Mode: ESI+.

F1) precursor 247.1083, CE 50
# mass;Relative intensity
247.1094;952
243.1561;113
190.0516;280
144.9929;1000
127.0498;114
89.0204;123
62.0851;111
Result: Ion formula C8H20N2NaO3S+; adduct and structure open. Class: Organic sulfonic acids and derivatives. This ion alone may not settle the call. (p = 0.98). RT = 8.5 min.
Fragment ions: m/z 144.9929 C3H6NaO3S+; m/z 190.0516 C5H13NNaO3S+ loss of C3H7N; m/z 247.1094 C8H20N2NaO3S+ (precursor)

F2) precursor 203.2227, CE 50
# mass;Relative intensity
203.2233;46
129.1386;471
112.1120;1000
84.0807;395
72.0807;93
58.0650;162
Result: Putatively Spermine (C10H26N4, [M+H]+): NCCCNCCCCNCCCN. RT = 8.6 min.
Fragment ions: m/z 58.0650 C3H8N+; m/z 72.0807 C4H10N+; m/z 84.0807 C5H10N+; m/z 129.1386 C7H17N2+ (piece *CCCCNCCCN); m/z 203.2233 C10H27N4+ (precursor)

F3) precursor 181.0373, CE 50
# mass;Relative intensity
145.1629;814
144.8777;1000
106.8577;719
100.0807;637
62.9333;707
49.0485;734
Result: No confident match or formula. RT = 8.4 min

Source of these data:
Source: Homo sapiens (uninfected)
MS platform: Thermo Orbitrap Exploris 240
Health: uninfected
Time: 12 h
Treatment: vehicle (DMSO)
Material: red blood cells
Run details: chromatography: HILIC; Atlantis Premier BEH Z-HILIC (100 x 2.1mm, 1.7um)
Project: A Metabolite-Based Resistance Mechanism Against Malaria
